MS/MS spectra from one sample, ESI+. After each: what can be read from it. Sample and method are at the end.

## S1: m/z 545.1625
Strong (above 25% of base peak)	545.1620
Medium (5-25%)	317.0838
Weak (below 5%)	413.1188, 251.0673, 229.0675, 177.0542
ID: Ion C25H30NaO12+, likely [M+Na]+ of C25H30O12; structure open. Likely class: Benzene and substituted derivatives. Estimated probability 1.00. tR 5.0 min.
Fragment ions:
m/z 545.1620 C25H30NaO12+ precursor
m/z 413.1188 C20H22NaO8+
m/z 317.0838 C11H18NaO9+
m/z 251.0673 C14H12NaO3+
m/z 229.0675 C8H14NaO6+

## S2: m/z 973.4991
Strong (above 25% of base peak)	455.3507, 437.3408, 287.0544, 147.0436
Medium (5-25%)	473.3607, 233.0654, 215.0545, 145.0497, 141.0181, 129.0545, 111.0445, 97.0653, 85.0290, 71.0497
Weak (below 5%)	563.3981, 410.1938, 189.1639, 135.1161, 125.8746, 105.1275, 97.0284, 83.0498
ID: Ion formula C48H77O20+; adduct and structure open. Estimated probability 0.90. tR 5.0 min.
Fragment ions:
m/z 473.3607 C30H49O4+
m/z 455.3507 C30H47O3+
m/z 437.3408 C30H45O2+
m/z 287.0544 C15H11O6+
m/z 233.0654 C9H13O7+
m/z 215.0545 C9H11O6+
m/z 189.1639 C14H21+
m/z 147.0436 C9H7O2+
m/z 145.0497 C6H9O4+
m/z 141.0181 C6H5O4+
m/z 135.1161 C10H15+
m/z 129.0545 C6H9O3+
m/z 111.0445 C6H7O2+
m/z 97.0653 C6H9O+
m/z 97.0284 C5H5O2+
m/z 85.0290 C4H5O2+
m/z 83.0498 C5H7O+
m/z 71.0497 C4H7O+
Structure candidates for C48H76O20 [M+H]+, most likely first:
CC1(C)CCC2(C(=O)OC3OC(CO)C(O)C(O)C3O)CCC3(C)C(=CCC4C5(C)CCC(OC6OC(C(=O)O)C(O)C(OC7OC(CO)C(O)C(O)C7O)C6O)C(C)(CO)C5CCC43C)C2C1: 0.15
CC1(C)CCC2(C(=O)OC3OC(CO)C(O)C(O)C3O)CCC3(C)C(=CCC4C5(C)CCC(OC6OC(C(=O)O)C(O)C(O)C6OC6OC(CO)C(O)C(O)C6O)C(C)(CO)C5CCC43C)C2C1: 0.14
CC1(C)CCC2(C(=O)OC3OC(CO)C(O)C(O)C3O)CCC3(C)C(=CCC4C5(C)CCC(OC6OC(CO)C(OC7OC(C(=O)O)C(O)C(O)C7O)C(O)C6O)C(C)(CO)C5CCC43C)C2C1 (in silico): 0.04
something else: 0.67

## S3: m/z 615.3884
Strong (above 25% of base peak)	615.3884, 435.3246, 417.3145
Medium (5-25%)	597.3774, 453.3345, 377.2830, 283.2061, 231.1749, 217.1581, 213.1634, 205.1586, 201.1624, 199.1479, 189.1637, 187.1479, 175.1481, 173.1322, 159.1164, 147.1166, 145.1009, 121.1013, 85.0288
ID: Ion formula C36H55O8+; adduct and structure open. Estimated probability 1.00. tR 5.1 min.
Fragment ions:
m/z 615.3884 C36H55O8+ precursor
m/z 597.3774 C36H53O7+ (H2O lost)
m/z 453.3345 C30H45O3+
m/z 435.3246 C30H43O2+
m/z 417.3145 C30H41O+
m/z 377.2830 C27H37O+
m/z 283.2061 C20H27O+
m/z 231.1749 C16H23O+
m/z 217.1581 C15H21O+
m/z 213.1634 C16H21+
m/z 205.1586 C14H21O+
m/z 199.1479 C15H19+
m/z 189.1637 C14H21+
m/z 187.1479 C14H19+
m/z 175.1481 C13H19+
m/z 173.1322 C13H17+
m/z 159.1164 C12H15+
m/z 147.1166 C11H15+
m/z 145.1009 C11H13+
m/z 85.0288 C4H5O2+

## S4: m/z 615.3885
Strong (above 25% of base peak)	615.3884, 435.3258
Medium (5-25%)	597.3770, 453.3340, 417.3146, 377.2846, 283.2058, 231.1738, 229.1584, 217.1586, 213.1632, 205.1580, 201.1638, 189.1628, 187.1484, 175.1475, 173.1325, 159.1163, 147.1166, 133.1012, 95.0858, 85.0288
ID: Ion formula C36H55O8+; adduct and structure open. Estimated probability 1.00. tR 5.1 min.
Fragment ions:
m/z 615.3884 C36H55O8+ precursor
m/z 597.3770 C36H53O7+ (H2O lost)
m/z 453.3340 C30H45O3+
m/z 435.3258 C30H43O2+
m/z 417.3146 C30H41O+
m/z 377.2846 C27H37O+
m/z 283.2058 C20H27O+
m/z 231.1738 C16H23O+
m/z 229.1584 C16H21O+
m/z 217.1586 C15H21O+
m/z 213.1632 C16H21+
m/z 205.1580 C14H21O+
m/z 201.1638 C15H21+
m/z 189.1628 C14H21+
m/z 187.1484 C14H19+
m/z 175.1475 C13H19+
m/z 173.1325 C13H17+
m/z 159.1163 C12H15+
m/z 147.1166 C11H15+
m/z 133.1012 C10H13+
m/z 95.0858 C7H11+
m/z 85.0288 C4H5O2+

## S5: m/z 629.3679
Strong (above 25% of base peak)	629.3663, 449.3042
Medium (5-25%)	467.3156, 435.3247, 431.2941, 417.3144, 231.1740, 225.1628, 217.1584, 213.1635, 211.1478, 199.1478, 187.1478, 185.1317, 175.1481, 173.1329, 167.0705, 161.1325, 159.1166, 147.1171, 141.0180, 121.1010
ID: Ion formula C36H53O9+; adduct and structure open. Estimated probability 0.96. tR 5.1 min.
Fragment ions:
m/z 629.3663 C36H53O9+ precursor
m/z 467.3156 C30H43O4+
m/z 449.3042 C30H41O3+
m/z 435.3247 C30H43O2+
m/z 431.2941 C30H39O2+
m/z 417.3144 C30H41O+
m/z 231.1740 C16H23O+
m/z 225.1628 C17H21+
m/z 217.1584 C15H21O+
m/z 213.1635 C16H21+
m/z 211.1478 C16H19+
m/z 199.1478 C15H19+
m/z 187.1478 C14H19+
m/z 185.1317 C14H17+
m/z 175.1481 C13H19+
m/z 173.1329 C13H17+
m/z 167.0705 C9H11O3+
m/z 161.1325 C12H17+
m/z 159.1166 C12H15+
m/z 147.1171 C11H15+
m/z 141.0180 C6H5O4+

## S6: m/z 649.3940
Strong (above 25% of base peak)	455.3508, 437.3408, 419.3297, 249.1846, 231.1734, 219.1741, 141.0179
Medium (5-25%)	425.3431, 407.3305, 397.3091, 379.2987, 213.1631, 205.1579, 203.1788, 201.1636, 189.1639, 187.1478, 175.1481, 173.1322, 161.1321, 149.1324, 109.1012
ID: Ion formula C36H57O10+; adduct and structure open. Estimated probability 1.00. tR 5.2 min.
Fragment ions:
m/z 455.3508 C30H47O3+
m/z 437.3408 C30H45O2+
m/z 419.3297 C30H43O+
m/z 407.3305 C29H43O+
m/z 397.3091 C27H41O2+
m/z 379.2987 C27H39O+
m/z 249.1846 C16H25O2+
m/z 231.1734 C16H23O+
m/z 219.1741 C15H23O+
m/z 213.1631 C16H21+
m/z 205.1579 C14H21O+
m/z 203.1788 C15H23+
m/z 201.1636 C15H21+
m/z 189.1639 C14H21+
m/z 187.1478 C14H19+
m/z 175.1481 C13H19+
m/z 173.1322 C13H17+
m/z 161.1321 C12H17+
m/z 149.1324 C11H17+
m/z 141.0179 C6H5O4+
m/z 109.1012 C8H13+

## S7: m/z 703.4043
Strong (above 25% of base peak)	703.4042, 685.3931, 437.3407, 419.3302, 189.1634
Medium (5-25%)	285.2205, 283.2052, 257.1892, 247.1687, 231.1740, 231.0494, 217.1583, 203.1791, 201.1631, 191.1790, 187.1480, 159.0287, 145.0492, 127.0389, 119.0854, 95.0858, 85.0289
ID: Ion formula C39H59O11+; adduct and structure open. Estimated probability 0.98. tR 5.2 min.
Fragment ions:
m/z 703.4042 C39H59O11+ precursor
m/z 685.3931 C39H57O10+ (H2O lost)
m/z 437.3407 C30H45O2+
m/z 419.3302 C30H43O+
m/z 285.2205 C20H29O+
m/z 283.2052 C20H27O+
m/z 257.1892 C18H25O+
m/z 247.1687 C16H23O2+
m/z 231.1740 C16H23O+
m/z 231.0494 C9H11O7+
m/z 217.1583 C15H21O+
m/z 203.1791 C15H23+
m/z 201.1631 C15H21+
m/z 191.1790 C14H23+
m/z 189.1634 C14H21+
m/z 187.1480 C14H19+
m/z 159.0287 C6H7O5+
m/z 145.0492 C6H9O4+
m/z 127.0389 C6H7O3+
m/z 119.0854 C9H11+
m/z 95.0858 C7H11+
m/z 85.0289 C4H5O2+

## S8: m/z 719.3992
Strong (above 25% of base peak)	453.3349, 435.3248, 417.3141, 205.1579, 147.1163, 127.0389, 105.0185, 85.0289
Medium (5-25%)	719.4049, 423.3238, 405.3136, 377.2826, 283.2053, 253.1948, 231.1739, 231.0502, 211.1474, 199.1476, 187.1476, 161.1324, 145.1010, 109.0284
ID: Ion formula C39H59O12+; adduct and structure open. Estimated probability 0.99. tR 5.2 min.
Fragment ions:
m/z 719.4049 C39H59O12+ precursor
m/z 453.3349 C30H45O3+
m/z 435.3248 C30H43O2+
m/z 423.3238 C29H43O2+
m/z 417.3141 C30H41O+
m/z 405.3136 C29H41O+
m/z 377.2826 C27H37O+
m/z 283.2053 C20H27O+
m/z 253.1948 C19H25+
m/z 231.1739 C16H23O+
m/z 231.0502 C9H11O7+
m/z 211.1474 C16H19+
m/z 205.1579 C14H21O+
m/z 199.1476 C15H19+
m/z 187.1476 C14H19+
m/z 161.1324 C12H17+
m/z 147.1163 C11H15+
m/z 145.1010 C11H13+
m/z 127.0389 C6H7O3+
m/z 109.0284 C6H5O2+
m/z 105.0185 C3H5O4+
m/z 85.0289 C4H5O2+

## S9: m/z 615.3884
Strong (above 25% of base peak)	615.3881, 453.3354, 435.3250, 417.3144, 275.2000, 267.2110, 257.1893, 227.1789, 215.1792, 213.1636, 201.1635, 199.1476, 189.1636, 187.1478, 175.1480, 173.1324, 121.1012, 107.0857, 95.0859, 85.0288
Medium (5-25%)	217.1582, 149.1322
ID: Ion formula C36H55O8+; adduct and structure open. Estimated probability 1.00. tR 5.2 min.
Fragment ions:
m/z 615.3881 C36H55O8+ precursor
m/z 453.3354 C30H45O3+
m/z 435.3250 C30H43O2+
m/z 417.3144 C30H41O+
m/z 275.2000 C18H27O2+
m/z 267.2110 C20H27+
m/z 257.1893 C18H25O+
m/z 227.1789 C17H23+
m/z 217.1582 C15H21O+
m/z 215.1792 C16H23+
m/z 213.1636 C16H21+
m/z 201.1635 C15H21+
m/z 199.1476 C15H19+
m/z 189.1636 C14H21+
m/z 187.1478 C14H19+
m/z 175.1480 C13H19+
m/z 173.1324 C13H17+
m/z 149.1322 C11H17+
m/z 107.0857 C8H11+
m/z 95.0859 C7H11+
m/z 85.0288 C4H5O2+

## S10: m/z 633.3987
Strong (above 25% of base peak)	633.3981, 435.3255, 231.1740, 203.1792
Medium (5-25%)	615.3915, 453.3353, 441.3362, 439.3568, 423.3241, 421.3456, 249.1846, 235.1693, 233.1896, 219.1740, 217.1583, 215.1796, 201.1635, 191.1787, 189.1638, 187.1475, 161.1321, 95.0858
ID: Ion formula C36H57O9+; adduct and structure open. Estimated probability 1.00. tR 5.2 min.
Fragment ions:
m/z 633.3981 C36H57O9+ precursor
m/z 615.3915 C36H55O8+ (H2O lost)
m/z 453.3353 C30H45O3+
m/z 441.3362 C29H45O3+
m/z 439.3568 C30H47O2+
m/z 435.3255 C30H43O2+
m/z 423.3241 C29H43O2+
m/z 421.3456 C30H45O+
m/z 249.1846 C16H25O2+
m/z 235.1693 C15H23O2+
m/z 233.1896 C16H25O+
m/z 231.1740 C16H23O+
m/z 219.1740 C15H23O+
m/z 217.1583 C15H21O+
m/z 215.1796 C16H23+
m/z 203.1792 C15H23+
m/z 201.1635 C15H21+
m/z 191.1787 C14H23+
m/z 189.1638 C14H21+
m/z 187.1475 C14H19+
m/z 161.1321 C12H17+
m/z 95.0858 C7H11+

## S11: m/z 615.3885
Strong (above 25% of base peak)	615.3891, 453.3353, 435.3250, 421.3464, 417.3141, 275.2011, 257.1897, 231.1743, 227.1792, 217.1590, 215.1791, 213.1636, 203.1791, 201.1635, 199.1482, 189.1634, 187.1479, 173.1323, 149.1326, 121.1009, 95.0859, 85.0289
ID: Ion formula C36H55O8+; adduct and structure open. Estimated probability 1.00. tR 5.2 min.
Fragment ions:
m/z 615.3891 C36H55O8+ precursor
m/z 453.3353 C30H45O3+
m/z 435.3250 C30H43O2+
m/z 421.3464 C30H45O+
m/z 417.3141 C30H41O+
m/z 275.2011 C18H27O2+
m/z 257.1897 C18H25O+
m/z 231.1743 C16H23O+
m/z 227.1792 C17H23+
m/z 217.1590 C15H21O+
m/z 215.1791 C16H23+
m/z 213.1636 C16H21+
m/z 203.1791 C15H23+
m/z 201.1635 C15H21+
m/z 199.1482 C15H19+
m/z 189.1634 C14H21+
m/z 187.1479 C14H19+
m/z 173.1323 C13H17+
m/z 149.1326 C11H17+
m/z 95.0859 C7H11+
m/z 85.0289 C4H5O2+

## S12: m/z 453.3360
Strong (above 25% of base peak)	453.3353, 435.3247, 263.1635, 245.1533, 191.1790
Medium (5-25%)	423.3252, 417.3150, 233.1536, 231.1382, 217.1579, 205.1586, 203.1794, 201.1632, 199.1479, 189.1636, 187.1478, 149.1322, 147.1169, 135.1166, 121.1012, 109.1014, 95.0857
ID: Ion formula C30H45O3+; adduct and structure open. Estimated probability 1.00. tR 5.2 min.
Fragment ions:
m/z 453.3353 C30H45O3+ precursor
m/z 435.3247 C30H43O2+ (H2O lost)
m/z 423.3252 C29H43O2+ (CH2O lost)
m/z 417.3150 C30H41O+ (2 H2O lost)
m/z 263.1635 C16H23O3+
m/z 245.1533 C16H21O2+
m/z 233.1536 C15H21O2+
m/z 231.1382 C15H19O2+
m/z 217.1579 C15H21O+
m/z 205.1586 C14H21O+
m/z 203.1794 C15H23+
m/z 201.1632 C15H21+
m/z 199.1479 C15H19+
m/z 191.1790 C14H23+
m/z 189.1636 C14H21+
m/z 187.1478 C14H19+
m/z 149.1322 C11H17+
m/z 147.1169 C11H15+
m/z 135.1166 C10H15+
m/z 109.1014 C8H13+
m/z 95.0857 C7H11+

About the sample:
Organism or sample type: Cladrastis kentukea
Mass spectrometer: Orbitrap Fusion
Study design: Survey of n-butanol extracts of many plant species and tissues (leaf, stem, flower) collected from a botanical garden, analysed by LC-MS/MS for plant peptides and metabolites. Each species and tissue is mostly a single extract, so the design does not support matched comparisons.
Material: leaf
Setting: botanical garden, adult live plants
Title: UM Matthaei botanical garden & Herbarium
Keywords: Plant peptides
